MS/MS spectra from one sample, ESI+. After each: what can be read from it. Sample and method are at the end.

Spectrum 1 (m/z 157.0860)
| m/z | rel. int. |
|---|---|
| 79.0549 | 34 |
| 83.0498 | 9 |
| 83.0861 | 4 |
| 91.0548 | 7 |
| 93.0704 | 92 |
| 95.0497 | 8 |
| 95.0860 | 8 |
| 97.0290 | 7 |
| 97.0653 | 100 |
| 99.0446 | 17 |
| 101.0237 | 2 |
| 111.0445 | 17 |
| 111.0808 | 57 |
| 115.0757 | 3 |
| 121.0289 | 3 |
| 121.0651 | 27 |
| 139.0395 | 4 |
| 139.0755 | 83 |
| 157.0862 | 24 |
Ion formula C8H13O3+; adduct and structure open. RT 2.7 min.
Assigned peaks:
  79.0549 C6H7+
  83.0498 C5H7O+
  91.0548 C7H7+
  93.0704 C7H9+
  95.0497 C6H7O+
  95.0860 C7H11+
  97.0290 C5H5O2+
  97.0653 C6H9O+
  99.0446 C5H7O2+
  111.0445 C6H7O2+
  111.0808 C7H11O+
  121.0651 C8H9O+
  139.0755 C8H11O2+
  157.0862 C8H13O3+ precursor

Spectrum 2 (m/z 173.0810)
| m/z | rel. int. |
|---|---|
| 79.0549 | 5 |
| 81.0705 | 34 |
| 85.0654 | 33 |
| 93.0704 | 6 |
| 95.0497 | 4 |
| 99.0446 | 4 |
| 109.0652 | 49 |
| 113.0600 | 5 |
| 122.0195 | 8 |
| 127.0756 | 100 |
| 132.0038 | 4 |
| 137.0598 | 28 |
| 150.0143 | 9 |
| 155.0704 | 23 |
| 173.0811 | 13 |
Ion formula C8H13O4+; adduct and structure open. RT 2.7 min.
Assigned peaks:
  79.0549 C6H7+
  81.0705 C6H9+
  85.0654 C5H9O+
  93.0704 C7H9+
  95.0497 C6H7O+
  99.0446 C5H7O2+
  109.0652 C7H9O+
  113.0600 C6H9O2+
  127.0756 C7H11O2+
  137.0598 C8H9O2+
  155.0704 C8H11O3+
  173.0811 C8H13O4+ precursor

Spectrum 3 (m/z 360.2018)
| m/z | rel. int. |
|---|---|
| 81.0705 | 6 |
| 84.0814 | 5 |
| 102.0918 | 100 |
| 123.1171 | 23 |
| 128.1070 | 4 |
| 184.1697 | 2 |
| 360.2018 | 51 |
Ion formula C17H30NO7+; adduct and structure open. RT 2.7 min.
Assigned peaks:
  81.0705 C6H9+
  84.0814 C5H10N+
  102.0918 C5H12NO+
  123.1171 C9H15+
  128.1070 C7H14NO+
  360.2018 C17H30NO7+ precursor

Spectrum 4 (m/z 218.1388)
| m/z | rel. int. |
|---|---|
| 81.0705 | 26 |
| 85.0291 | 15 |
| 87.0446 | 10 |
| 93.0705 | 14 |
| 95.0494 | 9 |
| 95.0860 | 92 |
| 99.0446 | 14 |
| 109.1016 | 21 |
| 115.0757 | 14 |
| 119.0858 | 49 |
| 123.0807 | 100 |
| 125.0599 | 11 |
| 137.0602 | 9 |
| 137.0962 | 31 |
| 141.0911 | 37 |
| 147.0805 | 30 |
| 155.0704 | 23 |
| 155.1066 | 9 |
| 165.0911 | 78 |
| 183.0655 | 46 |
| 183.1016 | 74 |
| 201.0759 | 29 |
Likely formula C10H16O4 ([M+NH4]+, ion C10H20NO4+). RT 2.7 min.
Assigned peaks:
  81.0705 C6H9+
  85.0291 C4H5O2+
  87.0446 C4H7O2+
  93.0705 C7H9+
  95.0494 C6H7O+
  95.0860 C7H11+
  99.0446 C5H7O2+
  109.1016 C8H13+
  115.0757 C6H11O2+
  119.0858 C9H11+
  123.0807 C8H11O+
  125.0599 C7H9O2+
  137.0602 C8H9O2+
  137.0962 C9H13O+
  141.0911 C8H13O2+
  147.0805 C10H11O+
  155.0704 C8H11O3+
  155.1066 C9H15O2+
  165.0911 C10H13O2+
  183.1016 C10H15O3+

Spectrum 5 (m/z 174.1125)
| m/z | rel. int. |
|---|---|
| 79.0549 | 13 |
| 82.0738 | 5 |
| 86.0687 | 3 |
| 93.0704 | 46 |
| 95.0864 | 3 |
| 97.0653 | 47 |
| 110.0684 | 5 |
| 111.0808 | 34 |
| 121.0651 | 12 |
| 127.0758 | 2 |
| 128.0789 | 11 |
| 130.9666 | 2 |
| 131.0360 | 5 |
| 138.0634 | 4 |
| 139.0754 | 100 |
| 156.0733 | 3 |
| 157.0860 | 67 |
Likely formula C8H12O3 ([M+NH4]+, ion C8H16NO3+). RT 2.7 min.
Assigned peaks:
  79.0549 C6H7+
  93.0704 C7H9+
  97.0653 C6H9O+
  111.0808 C7H11O+
  121.0651 C8H9O+
  139.0754 C8H11O2+
  157.0860 C8H13O3+

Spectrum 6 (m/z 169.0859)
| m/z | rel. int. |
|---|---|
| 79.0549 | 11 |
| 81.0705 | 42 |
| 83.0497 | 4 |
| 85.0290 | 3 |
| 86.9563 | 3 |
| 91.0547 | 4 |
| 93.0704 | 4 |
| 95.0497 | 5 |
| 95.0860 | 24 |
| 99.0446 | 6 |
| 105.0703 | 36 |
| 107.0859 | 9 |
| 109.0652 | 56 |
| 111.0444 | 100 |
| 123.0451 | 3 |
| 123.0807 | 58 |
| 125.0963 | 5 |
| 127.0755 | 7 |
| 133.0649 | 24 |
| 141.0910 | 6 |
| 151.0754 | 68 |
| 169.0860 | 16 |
Ion formula C9H13O3+; adduct and structure open. RT 2.7 min.
Assigned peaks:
  79.0549 C6H7+
  81.0705 C6H9+
  83.0497 C5H7O+
  91.0547 C7H7+
  95.0497 C6H7O+
  95.0860 C7H11+
  99.0446 C5H7O2+
  105.0703 C8H9+
  107.0859 C8H11+
  109.0652 C7H9O+
  111.0444 C6H7O2+
  123.0807 C8H11O+
  125.0963 C8H13O+
  127.0755 C7H11O2+
  133.0649 C9H9O+
  141.0910 C8H13O2+
  151.0754 C9H11O2+
  169.0860 C9H13O3+ precursor
Ranked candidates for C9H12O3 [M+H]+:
  9% 3-methyl-2-(3-oxobutyl)-2H-furan-5-one, CC(=O)CCC1OC(=O)C=C1C
  4% Epoxyoxophorone, CC1(C)CC(=O)C2OC2(C)C1=O
  3% 2-(3-oxobutyl)cyclopentane-1,3-dione, CC(=O)CCC1C(=O)CCC1=O
  3% CC(=O)CCC1=C(C)COC1=O (in silico)
  81% other

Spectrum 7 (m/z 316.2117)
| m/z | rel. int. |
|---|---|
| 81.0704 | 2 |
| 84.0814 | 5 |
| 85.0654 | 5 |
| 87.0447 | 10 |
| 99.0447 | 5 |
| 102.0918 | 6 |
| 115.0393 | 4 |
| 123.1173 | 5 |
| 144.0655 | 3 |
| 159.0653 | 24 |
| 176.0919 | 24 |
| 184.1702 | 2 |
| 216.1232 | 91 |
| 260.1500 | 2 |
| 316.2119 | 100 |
Likely formula C16H29NO5 ([M+H]+, ion C16H30NO5+). RT 2.8 min.
Assigned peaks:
  84.0814 C5H10N+
  85.0654 C5H9O+
  87.0447 C4H7O2+
  99.0447 C5H7O2+
  102.0918 C5H12NO+
  115.0393 C5H7O3+
  123.1173 C9H15+
  159.0653 C7H11O4+
  176.0919 C7H14NO4+
  216.1232 C10H18NO4+
  316.2119 C16H30NO5+ precursor
Ranked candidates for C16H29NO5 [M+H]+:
  60% COC(=O)CCC(=O)OCCN1C(C)(C)CC(O)CC1(C)C
  6% C=C(CC(=O)OC)OOCCN1C(C)(C)CC(O)CC1(C)C
  3% COC(=O)CCC(=O)OCCN1C(C)(C)CCC(O)C1(C)C
  31% other

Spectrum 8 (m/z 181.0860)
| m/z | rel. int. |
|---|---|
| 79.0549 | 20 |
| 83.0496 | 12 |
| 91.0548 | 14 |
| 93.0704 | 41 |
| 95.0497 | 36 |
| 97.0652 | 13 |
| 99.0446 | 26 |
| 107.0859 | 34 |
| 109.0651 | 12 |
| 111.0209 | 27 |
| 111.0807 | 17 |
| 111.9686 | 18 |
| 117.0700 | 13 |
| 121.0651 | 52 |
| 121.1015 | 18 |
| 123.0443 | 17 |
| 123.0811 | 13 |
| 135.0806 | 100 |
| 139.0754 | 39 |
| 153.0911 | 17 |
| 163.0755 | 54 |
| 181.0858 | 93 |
Ion formula C10H13O3+; adduct and structure open. RT 2.8 min.
Assigned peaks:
  79.0549 C6H7+
  83.0496 C5H7O+
  91.0548 C7H7+
  93.0704 C7H9+
  95.0497 C6H7O+
  97.0652 C6H9O+
  99.0446 C5H7O2+
  107.0859 C8H11+
  109.0651 C7H9O+
  111.0807 C7H11O+
  117.0700 C9H9+
  121.0651 C8H9O+
  123.0443 C7H7O2+
  123.0811 C8H11O+
  135.0806 C9H11O+
  139.0754 C8H11O2+
  153.0911 C9H13O2+
  163.0755 C10H11O2+
  181.0858 C10H13O3+ precursor

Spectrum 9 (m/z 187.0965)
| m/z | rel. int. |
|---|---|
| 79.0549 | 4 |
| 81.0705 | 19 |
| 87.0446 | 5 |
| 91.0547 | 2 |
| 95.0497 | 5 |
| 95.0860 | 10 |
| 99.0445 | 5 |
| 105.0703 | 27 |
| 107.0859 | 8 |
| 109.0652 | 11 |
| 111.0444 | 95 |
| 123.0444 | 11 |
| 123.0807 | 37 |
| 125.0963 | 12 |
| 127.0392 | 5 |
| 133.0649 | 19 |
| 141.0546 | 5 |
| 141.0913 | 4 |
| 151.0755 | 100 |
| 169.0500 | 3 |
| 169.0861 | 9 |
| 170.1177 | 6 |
Ion formula C9H15O4+; adduct and structure open. RT 2.8 min.
Assigned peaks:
  81.0705 C6H9+
  87.0446 C4H7O2+
  95.0497 C6H7O+
  95.0860 C7H11+
  99.0445 C5H7O2+
  105.0703 C8H9+
  107.0859 C8H11+
  109.0652 C7H9O+
  111.0444 C6H7O2+
  123.0444 C7H7O2+
  123.0807 C8H11O+
  125.0963 C8H13O+
  127.0392 C6H7O3+
  133.0649 C9H9O+
  141.0546 C7H9O3+
  151.0755 C9H11O2+
  169.0861 C9H13O3+

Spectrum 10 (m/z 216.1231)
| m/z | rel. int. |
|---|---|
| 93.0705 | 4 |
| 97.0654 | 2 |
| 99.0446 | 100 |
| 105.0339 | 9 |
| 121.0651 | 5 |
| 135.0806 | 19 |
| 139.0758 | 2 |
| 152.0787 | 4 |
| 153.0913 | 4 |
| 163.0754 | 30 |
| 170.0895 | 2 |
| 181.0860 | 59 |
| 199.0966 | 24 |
Ion formula C10H18NO4+; adduct and structure open. RT 3.0 min.
Assigned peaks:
  99.0446 C5H7O2+
  105.0339 C7H5O+
  121.0651 C8H9O+
  135.0806 C9H11O+
  163.0754 C10H11O2+
  181.0860 C10H13O3+
  199.0966 C10H15O4+

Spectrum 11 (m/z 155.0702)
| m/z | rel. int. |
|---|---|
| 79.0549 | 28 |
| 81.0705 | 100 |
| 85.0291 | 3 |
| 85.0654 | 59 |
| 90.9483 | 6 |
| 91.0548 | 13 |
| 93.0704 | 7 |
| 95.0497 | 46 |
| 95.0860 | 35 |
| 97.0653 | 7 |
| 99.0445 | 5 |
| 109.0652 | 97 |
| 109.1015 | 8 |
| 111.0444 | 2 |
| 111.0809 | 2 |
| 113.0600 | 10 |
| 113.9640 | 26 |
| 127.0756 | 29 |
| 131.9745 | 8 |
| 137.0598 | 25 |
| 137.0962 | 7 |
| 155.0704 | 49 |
Ion formula C8H11O3+; adduct and structure open. RT 3.0 min.
Assigned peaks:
  79.0549 C6H7+
  81.0705 C6H9+
  85.0654 C5H9O+
  91.0548 C7H7+
  93.0704 C7H9+
  95.0497 C6H7O+
  97.0653 C6H9O+
  99.0445 C5H7O2+
  109.0652 C7H9O+
  113.0600 C6H9O2+
  127.0756 C7H11O2+
  137.0598 C8H9O2+
  155.0704 C8H11O3+ precursor

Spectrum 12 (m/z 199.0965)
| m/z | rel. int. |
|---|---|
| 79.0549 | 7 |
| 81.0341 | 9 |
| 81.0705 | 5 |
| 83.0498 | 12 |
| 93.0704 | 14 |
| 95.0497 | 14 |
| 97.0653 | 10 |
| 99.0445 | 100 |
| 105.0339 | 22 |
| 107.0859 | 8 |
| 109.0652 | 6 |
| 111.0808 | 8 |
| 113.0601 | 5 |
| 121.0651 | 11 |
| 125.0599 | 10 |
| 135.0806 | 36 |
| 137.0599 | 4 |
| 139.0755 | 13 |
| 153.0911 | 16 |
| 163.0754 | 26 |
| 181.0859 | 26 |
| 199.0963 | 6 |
Ion formula C10H15O4+; adduct and structure open. May be an in-source fragment of scan 10. RT 3.0 min.
Assigned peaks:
  79.0549 C6H7+
  81.0341 C5H5O+
  81.0705 C6H9+
  83.0498 C5H7O+
  93.0704 C7H9+
  95.0497 C6H7O+
  97.0653 C6H9O+
  99.0445 C5H7O2+
  105.0339 C7H5O+
  107.0859 C8H11+
  109.0652 C7H9O+
  111.0808 C7H11O+
  113.0601 C6H9O2+
  121.0651 C8H9O+
  125.0599 C7H9O2+
  135.0806 C9H11O+
  139.0755 C8H11O2+
  153.0911 C9H13O2+
  163.0754 C10H11O2+
  181.0859 C10H13O3+
  199.0963 C10H15O4+ precursor

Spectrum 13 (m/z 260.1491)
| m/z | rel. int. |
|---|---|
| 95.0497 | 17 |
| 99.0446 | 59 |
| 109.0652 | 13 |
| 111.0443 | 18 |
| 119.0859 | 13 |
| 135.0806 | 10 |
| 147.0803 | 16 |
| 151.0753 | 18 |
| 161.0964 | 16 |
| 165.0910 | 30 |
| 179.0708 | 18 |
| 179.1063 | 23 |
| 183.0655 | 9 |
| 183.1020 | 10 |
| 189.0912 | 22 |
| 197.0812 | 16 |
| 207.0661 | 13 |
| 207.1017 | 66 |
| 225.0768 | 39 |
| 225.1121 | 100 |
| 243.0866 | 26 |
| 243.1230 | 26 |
Ion formula C12H22NO5+; adduct and structure open. RT 3.0 min.
Assigned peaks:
  95.0497 C6H7O+
  99.0446 C5H7O2+
  109.0652 C7H9O+
  111.0443 C6H7O2+
  119.0859 C9H11+
  135.0806 C9H11O+
  147.0803 C10H11O+
  151.0753 C9H11O2+
  161.0964 C11H13O+
  165.0910 C10H13O2+
  179.0708 C10H11O3+
  179.1063 C11H15O2+
  183.0655 C9H11O4+
  183.1020 C10H15O3+
  189.0912 C12H13O2+
  197.0812 C10H13O4+
  207.1017 C12H15O3+
  225.1121 C12H17O4+
  243.1230 C12H19O5+

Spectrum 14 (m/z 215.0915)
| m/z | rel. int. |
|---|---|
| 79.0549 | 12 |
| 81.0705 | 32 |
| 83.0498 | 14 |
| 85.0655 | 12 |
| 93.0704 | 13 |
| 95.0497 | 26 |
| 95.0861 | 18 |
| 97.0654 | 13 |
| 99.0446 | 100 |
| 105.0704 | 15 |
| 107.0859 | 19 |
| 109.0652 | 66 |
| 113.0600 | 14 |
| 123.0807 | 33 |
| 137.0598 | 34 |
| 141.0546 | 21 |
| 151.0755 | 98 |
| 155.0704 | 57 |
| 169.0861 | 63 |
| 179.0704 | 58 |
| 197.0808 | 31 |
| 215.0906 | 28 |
Ion formula C10H15O5+; adduct and structure open. RT 3.1 min.
Assigned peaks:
  79.0549 C6H7+
  81.0705 C6H9+
  83.0498 C5H7O+
  85.0655 C5H9O+
  93.0704 C7H9+
  95.0497 C6H7O+
  95.0861 C7H11+
  97.0654 C6H9O+
  99.0446 C5H7O2+
  105.0704 C8H9+
  107.0859 C8H11+
  109.0652 C7H9O+
  113.0600 C6H9O2+
  123.0807 C8H11O+
  137.0598 C8H9O2+
  141.0546 C7H9O3+
  151.0755 C9H11O2+
  155.0704 C8H11O3+
  169.0861 C9H13O3+
  179.0704 C10H11O3+
  197.0808 C10H13O4+
  215.0906 C10H15O5+ precursor

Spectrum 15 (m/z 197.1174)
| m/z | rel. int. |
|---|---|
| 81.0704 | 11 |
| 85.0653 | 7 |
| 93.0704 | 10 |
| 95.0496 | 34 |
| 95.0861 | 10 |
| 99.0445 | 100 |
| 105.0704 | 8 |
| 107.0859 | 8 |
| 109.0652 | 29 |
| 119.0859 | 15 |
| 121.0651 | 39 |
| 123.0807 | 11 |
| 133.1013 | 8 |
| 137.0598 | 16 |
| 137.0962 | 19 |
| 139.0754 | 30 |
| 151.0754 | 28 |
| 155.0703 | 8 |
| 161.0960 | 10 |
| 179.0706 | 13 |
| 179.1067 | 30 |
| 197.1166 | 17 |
Ion formula C11H17O3+; adduct and structure open. RT 3.1 min.
Assigned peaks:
  81.0704 C6H9+
  85.0653 C5H9O+
  93.0704 C7H9+
  95.0496 C6H7O+
  95.0861 C7H11+
  99.0445 C5H7O2+
  105.0704 C8H9+
  107.0859 C8H11+
  109.0652 C7H9O+
  119.0859 C9H11+
  121.0651 C8H9O+
  123.0807 C8H11O+
  133.1013 C10H13+
  137.0598 C8H9O2+
  137.0962 C9H13O+
  139.0754 C8H11O2+
  151.0754 C9H11O2+
  155.0703 C8H11O3+
  161.0960 C11H13O+
  179.1067 C11H15O2+
  197.1166 C11H17O3+ precursor

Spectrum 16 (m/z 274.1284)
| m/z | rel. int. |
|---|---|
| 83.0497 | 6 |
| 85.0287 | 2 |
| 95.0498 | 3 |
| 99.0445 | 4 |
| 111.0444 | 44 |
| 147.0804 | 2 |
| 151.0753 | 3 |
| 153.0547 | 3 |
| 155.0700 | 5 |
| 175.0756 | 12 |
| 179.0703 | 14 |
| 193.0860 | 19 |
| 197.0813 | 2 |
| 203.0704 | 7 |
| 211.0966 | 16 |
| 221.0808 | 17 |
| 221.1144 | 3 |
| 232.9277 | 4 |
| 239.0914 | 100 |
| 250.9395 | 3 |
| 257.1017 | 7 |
Ion formula C12H20NO6+; adduct and structure open. RT 3.2 min.
Assigned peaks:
  83.0497 C5H7O+
  99.0445 C5H7O2+
  111.0444 C6H7O2+
  155.0700 C8H11O3+
  175.0756 C11H11O2+
  179.0703 C10H11O3+
  193.0860 C11H13O3+
  203.0704 C12H11O3+
  211.0966 C11H15O4+
  221.0808 C12H13O4+
  239.0914 C12H15O5+

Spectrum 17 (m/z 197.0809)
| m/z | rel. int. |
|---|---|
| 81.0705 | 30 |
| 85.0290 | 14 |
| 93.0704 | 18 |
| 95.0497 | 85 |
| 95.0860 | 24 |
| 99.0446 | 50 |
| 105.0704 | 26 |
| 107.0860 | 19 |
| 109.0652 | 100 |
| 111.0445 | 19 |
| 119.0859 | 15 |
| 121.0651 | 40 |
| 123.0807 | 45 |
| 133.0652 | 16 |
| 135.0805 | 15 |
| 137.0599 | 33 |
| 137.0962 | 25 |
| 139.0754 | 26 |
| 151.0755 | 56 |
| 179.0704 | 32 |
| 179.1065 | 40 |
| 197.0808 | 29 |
Ion formula C10H13O4+; adduct and structure open. May be an in-source fragment of scan 14. RT 3.2 min.
Assigned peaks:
  81.0705 C6H9+
  85.0290 C4H5O2+
  93.0704 C7H9+
  95.0497 C6H7O+
  95.0860 C7H11+
  99.0446 C5H7O2+
  105.0704 C8H9+
  107.0860 C8H11+
  109.0652 C7H9O+
  111.0445 C6H7O2+
  119.0859 C9H11+
  121.0651 C8H9O+
  123.0807 C8H11O+
  133.0652 C9H9O+
  135.0805 C9H11O+
  137.0599 C8H9O2+
  139.0754 C8H11O2+
  151.0755 C9H11O2+
  179.0704 C10H11O3+
  197.0808 C10H13O4+ precursor

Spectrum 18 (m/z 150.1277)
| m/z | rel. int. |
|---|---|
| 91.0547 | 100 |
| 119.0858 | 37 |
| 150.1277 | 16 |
Ion formula C10H16N+; adduct and structure open. Likely class: Benzene and substituted derivatives. RT 3.2 min.
Assigned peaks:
  91.0547 C7H7+
  119.0858 C9H11+
  150.1277 C10H16N+ precursor

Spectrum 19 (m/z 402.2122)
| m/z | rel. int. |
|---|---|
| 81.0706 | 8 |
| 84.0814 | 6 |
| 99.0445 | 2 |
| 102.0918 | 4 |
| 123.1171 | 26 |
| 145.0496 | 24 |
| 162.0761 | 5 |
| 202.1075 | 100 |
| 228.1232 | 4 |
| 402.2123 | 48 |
Ion formula C19H32NO8+; adduct and structure open. Likely class: Carboxylic acids and derivatives. RT 3.2 min.
Assigned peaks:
  81.0706 C6H9+
  84.0814 C5H10N+
  102.0918 C5H12NO+
  123.1171 C9H15+
  145.0496 C6H9O4+
  162.0761 C6H12NO4+
  202.1075 C9H16NO4+
  228.1232 C11H18NO4+
  402.2123 C19H32NO8+ precursor

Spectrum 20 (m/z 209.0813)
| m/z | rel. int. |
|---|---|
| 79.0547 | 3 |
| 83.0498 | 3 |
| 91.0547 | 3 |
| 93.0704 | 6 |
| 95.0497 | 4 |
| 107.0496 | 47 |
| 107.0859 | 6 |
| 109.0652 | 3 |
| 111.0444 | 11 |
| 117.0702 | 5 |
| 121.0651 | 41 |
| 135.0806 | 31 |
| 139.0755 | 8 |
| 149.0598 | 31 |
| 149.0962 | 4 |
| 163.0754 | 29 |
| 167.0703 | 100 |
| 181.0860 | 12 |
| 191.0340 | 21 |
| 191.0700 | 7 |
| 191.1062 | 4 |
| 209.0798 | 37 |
Ion formula C11H13O4+; adduct and structure open. RT 3.2 min.
Assigned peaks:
  93.0704 C7H9+
  107.0496 C7H7O+
  107.0859 C8H11+
  111.0444 C6H7O2+
  117.0702 C9H9+
  121.0651 C8H9O+
  135.0806 C9H11O+
  139.0755 C8H11O2+
  149.0598 C9H9O2+
  163.0754 C10H11O2+
  167.0703 C9H11O3+
  181.0860 C10H13O3+
  191.0700 C11H11O3+
  209.0798 C11H13O4+ precursor

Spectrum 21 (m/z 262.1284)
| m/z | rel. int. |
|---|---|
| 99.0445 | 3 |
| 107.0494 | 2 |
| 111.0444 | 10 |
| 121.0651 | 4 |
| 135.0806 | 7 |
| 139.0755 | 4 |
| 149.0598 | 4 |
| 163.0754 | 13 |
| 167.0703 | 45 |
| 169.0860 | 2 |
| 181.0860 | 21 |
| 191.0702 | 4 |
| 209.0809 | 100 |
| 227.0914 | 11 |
Likely formula C11H16O6 ([M+NH4]+, ion C11H20NO6+). RT 3.2 min.
Assigned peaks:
  111.0444 C6H7O2+
  135.0806 C9H11O+
  163.0754 C10H11O2+
  167.0703 C9H11O3+
  181.0860 C10H13O3+
  209.0809 C11H13O4+
  227.0914 C11H15O5+

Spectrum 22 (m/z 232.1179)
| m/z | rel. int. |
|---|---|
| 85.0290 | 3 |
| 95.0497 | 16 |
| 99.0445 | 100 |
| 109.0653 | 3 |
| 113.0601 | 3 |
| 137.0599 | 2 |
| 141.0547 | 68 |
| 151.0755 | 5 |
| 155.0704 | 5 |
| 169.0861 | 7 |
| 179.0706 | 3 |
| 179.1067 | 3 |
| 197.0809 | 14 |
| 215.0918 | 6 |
Likely formula C10H14O5 ([M+NH4]+, ion C10H18NO5+). RT 3.2 min.
Assigned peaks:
  95.0497 C6H7O+
  99.0445 C5H7O2+
  141.0547 C7H9O3+
  151.0755 C9H11O2+
  155.0704 C8H11O3+
  169.0861 C9H13O3+
  197.0809 C10H13O4+
  215.0918 C10H15O5+

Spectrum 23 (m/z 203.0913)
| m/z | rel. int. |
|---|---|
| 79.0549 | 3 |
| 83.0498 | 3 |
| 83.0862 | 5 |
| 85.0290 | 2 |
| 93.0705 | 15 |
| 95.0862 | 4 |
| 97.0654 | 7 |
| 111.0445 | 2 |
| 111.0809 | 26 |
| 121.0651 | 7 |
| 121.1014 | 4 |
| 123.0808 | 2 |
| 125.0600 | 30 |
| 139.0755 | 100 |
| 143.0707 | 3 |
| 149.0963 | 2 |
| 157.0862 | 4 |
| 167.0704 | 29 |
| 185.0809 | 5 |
Likely formula C9H14O5 ([M+H]+, ion C9H15O5+). RT 3.2 min.
Assigned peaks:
  83.0862 C6H11+
  93.0705 C7H9+
  95.0862 C7H11+
  97.0654 C6H9O+
  111.0809 C7H11O+
  121.0651 C8H9O+
  125.0600 C7H9O2+
  139.0755 C8H11O2+
  157.0862 C8H13O3+
  167.0704 C9H11O3+
  185.0809 C9H13O4+

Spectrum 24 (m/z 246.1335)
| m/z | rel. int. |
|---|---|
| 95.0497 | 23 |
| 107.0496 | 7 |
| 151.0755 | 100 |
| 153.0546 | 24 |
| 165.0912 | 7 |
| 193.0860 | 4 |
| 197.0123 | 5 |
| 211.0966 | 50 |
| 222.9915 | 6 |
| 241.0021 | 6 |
Likely formula C11H16O5 ([M+NH4]+, ion C11H20NO5+). RT 3.2 min.
Assigned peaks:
  95.0497 C6H7O+
  107.0496 C7H7O+
  151.0755 C9H11O2+
  153.0546 C8H9O3+
  165.0912 C10H13O2+
  211.0966 C11H15O4+
Ranked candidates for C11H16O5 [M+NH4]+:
  33% 4,7,10-trioxoundecanoic acid, CC(=O)CCC(=O)CCC(=O)CCC(=O)O
  67% other

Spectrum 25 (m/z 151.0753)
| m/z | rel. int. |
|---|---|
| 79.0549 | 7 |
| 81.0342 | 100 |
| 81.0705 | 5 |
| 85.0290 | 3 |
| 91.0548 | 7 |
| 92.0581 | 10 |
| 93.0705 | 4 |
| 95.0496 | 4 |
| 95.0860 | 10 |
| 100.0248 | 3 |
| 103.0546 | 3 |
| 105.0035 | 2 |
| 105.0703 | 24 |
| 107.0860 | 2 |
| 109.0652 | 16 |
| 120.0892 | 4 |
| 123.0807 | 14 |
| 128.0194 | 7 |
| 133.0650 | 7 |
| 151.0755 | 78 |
Ion formula C9H11O2+; adduct and structure open. RT 3.3 min.
Assigned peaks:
  79.0549 C6H7+
  81.0342 C5H5O+
  81.0705 C6H9+
  91.0548 C7H7+
  95.0496 C6H7O+
  95.0860 C7H11+
  105.0703 C8H9+
  109.0652 C7H9O+
  123.0807 C8H11O+
  133.0650 C9H9O+
  151.0755 C9H11O2+ precursor

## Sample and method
Source given for the study: Lingulodinium
Instrument: Q Exactive
Preparation in this study: PPL solid-phase extraction of seawater DOM and sea spray aerosol samples; untargeted LC-MS/MS on a Q Exactive in positive mode.
Sample: material: sea spray aerosol (PPL extracted); method: positive mode; setting: coastal pier, red tide bloom
Project: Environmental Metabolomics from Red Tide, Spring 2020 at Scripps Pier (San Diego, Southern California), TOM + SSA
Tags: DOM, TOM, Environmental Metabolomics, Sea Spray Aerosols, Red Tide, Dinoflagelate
